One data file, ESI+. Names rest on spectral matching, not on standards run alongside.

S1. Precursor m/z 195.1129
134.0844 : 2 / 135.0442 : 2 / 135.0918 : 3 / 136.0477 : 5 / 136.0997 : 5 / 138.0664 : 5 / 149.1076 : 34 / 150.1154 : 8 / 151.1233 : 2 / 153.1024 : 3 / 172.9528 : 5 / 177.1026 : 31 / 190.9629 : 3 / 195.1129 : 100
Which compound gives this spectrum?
C10H15N2O2+; most likely C10H14N2O2 as [M+H]+. No structure assigned. (p = 0.89). RT = 9.0 min.
Peak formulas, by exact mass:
  135.0442 C8H7O2+
  135.0918 C8H11N2+
  136.0997 C8H12N2+•
  149.1076 C9H13N2+
  150.1154 C9H14N2+•
  151.1233 C9H15N2+
  153.1024 C8H13N2O+
  177.1026 C10H13N2O+
  195.1129 precursor
Candidates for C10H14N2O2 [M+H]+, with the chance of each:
  Cc1nc(C)c(CCC(=O)O)nc1C (in silico) 14%
  something else 86%

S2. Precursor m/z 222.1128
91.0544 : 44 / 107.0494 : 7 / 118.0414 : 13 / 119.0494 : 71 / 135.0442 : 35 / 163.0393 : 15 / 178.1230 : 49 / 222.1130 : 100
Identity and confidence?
Composition C12H16NO3+; not identified further. (p = 1.00). RT = 9.4 min.
Peak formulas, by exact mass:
  91.0544 C7H7+
  107.0494 C7H7O+
  118.0414 C8H6O+•
  119.0494 C8H7O+
  135.0442 C8H7O2+
  163.0393 C9H7O3+
  178.1230 C11H16NO+
  222.1130 precursor

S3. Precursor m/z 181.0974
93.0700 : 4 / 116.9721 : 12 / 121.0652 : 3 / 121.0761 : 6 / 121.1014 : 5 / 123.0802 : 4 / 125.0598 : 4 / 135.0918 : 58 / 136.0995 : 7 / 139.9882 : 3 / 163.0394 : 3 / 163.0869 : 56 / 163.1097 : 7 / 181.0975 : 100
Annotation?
Composition C9H13N2O2+; not identified further. (p = 1.00). RT = 8.6 min.
Peak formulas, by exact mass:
  93.0700 C7H9+
  121.0652 C8H9O+
  121.0761 C7H9N2+
  123.0802 C8H11O+
  125.0598 C7H9O2+
  135.0918 C8H11N2+
  136.0995 C8H12N2+•
  163.0869 C9H11N2O+
  181.0975 precursor

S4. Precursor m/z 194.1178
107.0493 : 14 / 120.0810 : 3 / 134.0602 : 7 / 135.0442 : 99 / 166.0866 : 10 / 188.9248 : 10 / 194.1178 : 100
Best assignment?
Composition C11H16NO2+; not identified further. (p = 0.99). RT = 9.3 min.
Peak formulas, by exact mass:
  107.0493 C7H7O+
  134.0602 C8H8NO+
  135.0442 C8H7O2+
  166.0866 C9H12NO2+
  194.1178 precursor
Candidates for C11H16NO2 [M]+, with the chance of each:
  (4-carboxyphenyl)methyl-trimethylazanium, C[N+](C)(C)Cc1ccc(C(=O)O)cc1 15%
  C[N+](C)(C)CC(=O)c1ccc(O)cc1 (in silico) 7%
  something else 78%

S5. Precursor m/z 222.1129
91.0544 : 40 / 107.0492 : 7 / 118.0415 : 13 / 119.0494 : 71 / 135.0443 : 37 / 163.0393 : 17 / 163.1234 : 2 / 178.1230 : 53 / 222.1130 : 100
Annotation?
Composition C12H16NO3+; not identified further. (p = 1.00). RT = 8.6 min.
Peak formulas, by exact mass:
  91.0544 C7H7+
  107.0492 C7H7O+
  118.0415 C8H6O+•
  119.0494 C8H7O+
  135.0443 C8H7O2+
  163.0393 C9H7O3+
  178.1230 C11H16NO+
  222.1130 precursor

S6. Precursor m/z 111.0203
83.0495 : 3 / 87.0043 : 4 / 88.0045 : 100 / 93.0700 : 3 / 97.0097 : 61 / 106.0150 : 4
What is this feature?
No confident match or formula. RT = 9.3 min

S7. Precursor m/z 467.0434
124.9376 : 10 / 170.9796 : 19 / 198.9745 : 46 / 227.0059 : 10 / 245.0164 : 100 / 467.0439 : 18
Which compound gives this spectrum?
Not annotated. RT = 9.1 min

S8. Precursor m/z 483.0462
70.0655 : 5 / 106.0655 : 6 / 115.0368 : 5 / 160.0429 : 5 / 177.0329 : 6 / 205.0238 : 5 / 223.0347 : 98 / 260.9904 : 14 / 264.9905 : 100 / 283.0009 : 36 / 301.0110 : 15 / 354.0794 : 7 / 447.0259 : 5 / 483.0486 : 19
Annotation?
No annotation. RT = 8.8 min

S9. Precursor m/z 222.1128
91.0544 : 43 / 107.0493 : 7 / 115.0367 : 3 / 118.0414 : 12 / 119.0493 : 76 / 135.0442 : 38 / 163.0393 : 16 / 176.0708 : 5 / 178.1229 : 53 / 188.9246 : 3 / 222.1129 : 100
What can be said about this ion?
Composition C12H16NO3+; not identified further. (p = 1.00). RT = 9.3 min.
Peak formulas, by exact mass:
  91.0544 C7H7+
  107.0493 C7H7O+
  118.0414 C8H6O+•
  119.0493 C8H7O+
  135.0442 C8H7O2+
  163.0393 C9H7O3+
  176.0708 C10H10NO2+
  178.1229 C11H16NO+
  222.1129 precursor

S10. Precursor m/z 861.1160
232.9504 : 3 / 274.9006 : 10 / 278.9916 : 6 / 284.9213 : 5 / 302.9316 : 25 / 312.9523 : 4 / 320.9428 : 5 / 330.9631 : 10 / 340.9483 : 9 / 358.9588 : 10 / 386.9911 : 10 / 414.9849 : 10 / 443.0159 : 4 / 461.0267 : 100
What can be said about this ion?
No confident match or formula. RT = 8.9 min

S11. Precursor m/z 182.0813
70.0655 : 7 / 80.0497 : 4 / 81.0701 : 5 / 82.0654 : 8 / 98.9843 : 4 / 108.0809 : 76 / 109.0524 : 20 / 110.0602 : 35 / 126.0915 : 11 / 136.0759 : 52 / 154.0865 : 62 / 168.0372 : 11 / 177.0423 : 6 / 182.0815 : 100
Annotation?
Composition C9H12NO3+; not identified further. (p = 0.98). RT = 9.1 min.
Peak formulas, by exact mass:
  70.0655 C4H8N+
  80.0497 C5H6N+
  81.0701 C6H9+
  82.0654 C5H8N+
  108.0809 C7H10N+
  109.0524 C6H7NO+•
  110.0602 C6H8NO+
  126.0915 C7H12NO+
  136.0759 C8H10NO+
  154.0865 C8H12NO2+
  182.0815 precursor

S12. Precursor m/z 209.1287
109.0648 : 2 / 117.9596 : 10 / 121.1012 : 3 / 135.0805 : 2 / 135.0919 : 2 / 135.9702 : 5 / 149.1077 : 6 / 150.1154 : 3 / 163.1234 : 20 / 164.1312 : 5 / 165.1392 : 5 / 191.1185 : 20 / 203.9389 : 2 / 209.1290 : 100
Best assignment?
Composition C11H17N2O2+; not identified further. (p = 0.99). RT = 9.4 min.
Peak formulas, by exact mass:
  109.0648 C7H9O+
  121.1012 C9H13+
  135.0805 C9H11O+
  135.0919 C8H11N2+
  149.1077 C9H13N2+
  150.1154 C9H14N2+•
  163.1234 C10H15N2+
  164.1312 C10H16N2+•
  165.1392 C10H17N2+
  191.1185 C11H15N2O+
  209.1290 precursor

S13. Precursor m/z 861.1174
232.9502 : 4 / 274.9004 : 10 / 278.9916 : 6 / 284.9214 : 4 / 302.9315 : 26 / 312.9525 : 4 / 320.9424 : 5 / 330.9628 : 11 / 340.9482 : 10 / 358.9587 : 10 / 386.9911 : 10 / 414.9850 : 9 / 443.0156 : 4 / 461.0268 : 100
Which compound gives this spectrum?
Unknown. RT = 9.1 min

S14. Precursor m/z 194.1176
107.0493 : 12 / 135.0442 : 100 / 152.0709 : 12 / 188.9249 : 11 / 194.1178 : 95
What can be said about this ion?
Composition C11H16NO2+; not identified further. (p = 0.99). RT = 8.7 min.
Peak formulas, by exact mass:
  107.0493 C7H7O+
  135.0442 C8H7O2+
  152.0709 C8H10NO2+
  194.1178 precursor
Candidates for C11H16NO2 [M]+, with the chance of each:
  (4-carboxyphenyl)methyl-trimethylazanium, C[N+](C)(C)Cc1ccc(C(=O)O)cc1 15%
  C[N+](C)(C)CC(=O)c1ccc(O)cc1 (in silico) 7%
  something else 78%

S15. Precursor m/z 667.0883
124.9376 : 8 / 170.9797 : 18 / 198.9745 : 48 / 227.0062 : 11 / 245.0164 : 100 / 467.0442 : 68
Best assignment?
Unassigned. RT = 8.8 min

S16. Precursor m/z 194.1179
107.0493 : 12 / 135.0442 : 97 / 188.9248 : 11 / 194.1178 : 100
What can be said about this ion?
Composition C11H16NO2+; not identified further. (p = 0.99). RT = 9.1 min.
Peak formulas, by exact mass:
  107.0493 C7H7O+
  135.0442 C8H7O2+
  194.1178 precursor

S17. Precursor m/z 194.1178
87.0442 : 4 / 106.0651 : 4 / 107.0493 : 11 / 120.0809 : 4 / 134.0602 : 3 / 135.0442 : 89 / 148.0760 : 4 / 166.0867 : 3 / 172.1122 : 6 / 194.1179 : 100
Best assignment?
Composition C11H16NO2+; not identified further. (p = 1.00). RT = 8.6 min.
Peak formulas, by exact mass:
  87.0442 C4H7O2+
  106.0651 C7H8N+
  107.0493 C7H7O+
  120.0809 C8H10N+
  135.0442 C8H7O2+
  148.0760 C9H10NO+
  194.1179 precursor

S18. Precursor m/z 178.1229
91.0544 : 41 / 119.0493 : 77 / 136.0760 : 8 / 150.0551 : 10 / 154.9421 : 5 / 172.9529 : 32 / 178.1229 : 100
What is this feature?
Composition C11H16NO+; not identified further. (p = 1.00). RT = 8.6 min.
Peak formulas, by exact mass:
  91.0544 C7H7+
  119.0493 C8H7O+
  136.0760 C8H10NO+
  178.1229 precursor

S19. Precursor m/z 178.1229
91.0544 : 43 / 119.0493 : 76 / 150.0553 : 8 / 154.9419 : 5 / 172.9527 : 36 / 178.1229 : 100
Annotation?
Composition C11H16NO+; not identified further. (p = 1.00). RT = 9.3 min.
Peak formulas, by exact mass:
  91.0544 C7H7+
  119.0493 C8H7O+
  178.1229 precursor
Candidates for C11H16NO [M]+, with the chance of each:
  (2-formylphenyl)methyl-trimethylazanium, C[N+](C)(C)Cc1ccccc1C=O 25%
  [(E)-2-(4-hydroxyphenyl)ethenyl]-trimethylazanium, C[N+](C)(C)C=Cc1ccc(O)cc1 6%
  trimethyl(phenacyl)azanium, C[N+](C)(C)CC(=O)c1ccccc1 5%
  trimethyl-(4-methylbenzoyl)azanium, Cc1ccc(C(=O)[N+](C)(C)C)cc1 4%
  something else 60%

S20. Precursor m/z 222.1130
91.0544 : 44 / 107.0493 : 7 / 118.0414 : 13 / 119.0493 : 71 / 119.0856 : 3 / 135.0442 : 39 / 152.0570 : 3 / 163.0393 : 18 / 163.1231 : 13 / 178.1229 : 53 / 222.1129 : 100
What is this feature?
Composition C12H16NO3+; not identified further. (p = 1.00). RT = 8.5 min.
Peak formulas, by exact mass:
  91.0544 C7H7+
  107.0493 C7H7O+
  118.0414 C8H6O+•
  119.0493 C8H7O+
  119.0856 C9H11+
  135.0442 C8H7O2+
  163.0393 C9H7O3+
  178.1229 C11H16NO+
  222.1129 precursor

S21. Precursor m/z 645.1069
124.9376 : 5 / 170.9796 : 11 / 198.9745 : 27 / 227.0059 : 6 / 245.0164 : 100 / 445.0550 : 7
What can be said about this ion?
Unknown. RT = 9.0 min

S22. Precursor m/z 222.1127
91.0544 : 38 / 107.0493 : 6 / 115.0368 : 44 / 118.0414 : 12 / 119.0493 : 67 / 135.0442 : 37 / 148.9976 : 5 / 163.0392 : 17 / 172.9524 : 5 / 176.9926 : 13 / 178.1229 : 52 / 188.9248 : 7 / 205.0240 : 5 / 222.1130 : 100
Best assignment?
Composition C12H16NO3+; not identified further. (p = 1.00). RT = 8.8 min.
Peak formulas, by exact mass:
  91.0544 C7H7+
  107.0493 C7H7O+
  118.0414 C8H6O+•
  119.0493 C8H7O+
  135.0442 C8H7O2+
  163.0392 C9H7O3+
  178.1229 C11H16NO+
  222.1130 precursor

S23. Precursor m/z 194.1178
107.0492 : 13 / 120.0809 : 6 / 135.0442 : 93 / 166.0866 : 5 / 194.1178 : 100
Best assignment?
Composition C11H16NO2+; not identified further. (p = 0.99). RT = 8.4 min.
Peak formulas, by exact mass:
  107.0492 C7H7O+
  120.0809 C8H10N+
  135.0442 C8H7O2+
  166.0866 C9H12NO2+
  194.1178 precursor

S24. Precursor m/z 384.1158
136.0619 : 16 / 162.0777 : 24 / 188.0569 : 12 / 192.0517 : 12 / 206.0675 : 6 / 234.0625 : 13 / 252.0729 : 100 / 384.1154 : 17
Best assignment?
Neutral formula C14H17N5O8 ([M+H]+); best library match S-N6-succinyladenosine, SMILES O=C(O)CC(Nc1ncnc2c1ncn2C1OC(CO)C(O)C1O)C(=O)O. (Nucleosides, nucleotides, and analogues / Purine nucleosides). RT = 8.5 min.
Peak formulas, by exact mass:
  136.0619 C5H6N5+ protonated adenine
  162.0777 C7H8N5+
  188.0569 C8H6N5O+
  192.0517 C7H6N5O2+
  206.0675 C8H8N5O2+
  234.0625 C9H8N5O3+
  252.0729 C9H10N5O4+
  384.1154 precursor

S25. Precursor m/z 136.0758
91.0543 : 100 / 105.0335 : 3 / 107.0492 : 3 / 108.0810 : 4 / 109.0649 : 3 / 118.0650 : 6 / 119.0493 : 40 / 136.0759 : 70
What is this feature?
Composition C8H10NO+; not identified further. (p = 1.00). RT = 8.4 min.
Peak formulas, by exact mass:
  91.0543 C7H7+
  108.0810 C7H10N+
  118.0650 C8H8N+
  119.0493 C8H7O+
  136.0759 precursor

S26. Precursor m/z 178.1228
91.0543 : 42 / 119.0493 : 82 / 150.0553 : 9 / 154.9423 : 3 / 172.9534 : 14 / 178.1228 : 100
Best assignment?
Composition C11H16NO+; not identified further. (p = 1.00). RT = 8.5 min.
Peak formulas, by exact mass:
  91.0543 C7H7+
  119.0493 C8H7O+
  178.1228 precursor

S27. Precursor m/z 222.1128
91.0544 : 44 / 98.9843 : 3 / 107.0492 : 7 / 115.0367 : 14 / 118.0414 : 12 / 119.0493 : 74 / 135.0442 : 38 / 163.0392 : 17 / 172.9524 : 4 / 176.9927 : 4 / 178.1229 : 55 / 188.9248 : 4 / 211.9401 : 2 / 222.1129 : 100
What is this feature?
Composition C12H16NO3+; not identified further. (p = 1.00). RT = 9.1 min.
Peak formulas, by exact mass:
  91.0544 C7H7+
  107.0492 C7H7O+
  118.0414 C8H6O+•
  119.0493 C8H7O+
  135.0442 C8H7O2+
  163.0392 C9H7O3+
  178.1229 C11H16NO+
  222.1129 precursor

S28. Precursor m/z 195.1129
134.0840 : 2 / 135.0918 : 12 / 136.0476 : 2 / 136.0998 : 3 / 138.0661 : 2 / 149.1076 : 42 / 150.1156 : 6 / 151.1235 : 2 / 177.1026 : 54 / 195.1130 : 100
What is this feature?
C10H15N2O2+; most likely C10H14N2O2 as [M+H]+. No structure assigned. (p = 0.92). RT = 8.8 min.
Peak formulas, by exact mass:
  135.0918 C8H11N2+
  149.1076 C9H13N2+
  150.1156 C9H14N2+•
  177.1026 C10H13N2O+
  195.1130 precursor
Candidates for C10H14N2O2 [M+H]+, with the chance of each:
  Cc1nc(C)c(CCC(=O)O)nc1C (in silico) 14%
  something else 86%

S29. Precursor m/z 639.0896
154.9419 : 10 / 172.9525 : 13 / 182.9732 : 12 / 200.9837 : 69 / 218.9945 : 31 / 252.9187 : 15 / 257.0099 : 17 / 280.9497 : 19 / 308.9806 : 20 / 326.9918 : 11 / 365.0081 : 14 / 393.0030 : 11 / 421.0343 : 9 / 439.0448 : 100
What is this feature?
Unknown. RT = 8.7 min

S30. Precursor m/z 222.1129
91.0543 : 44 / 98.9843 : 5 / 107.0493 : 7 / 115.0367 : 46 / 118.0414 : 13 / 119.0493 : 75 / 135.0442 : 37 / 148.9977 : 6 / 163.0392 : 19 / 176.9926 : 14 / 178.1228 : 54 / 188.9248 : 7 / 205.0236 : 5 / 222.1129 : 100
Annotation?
Composition C12H16NO3+; not identified further. (p = 1.00). RT = 9.0 min.
Peak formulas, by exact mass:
  91.0543 C7H7+
  107.0493 C7H7O+
  118.0414 C8H6O+•
  119.0493 C8H7O+
  135.0442 C8H7O2+
  163.0392 C9H7O3+
  178.1228 C11H16NO+
  222.1129 precursor

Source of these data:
Species: Penicillium
Mass spectrometer: Q Exactive
Sample: extract: methanol-water (1:1); time: 24 h; method: Scherzo column, positive ESI, Q Exactive; material: fungal Mycelia
Data set: Tomato Endophyte Positive Mode
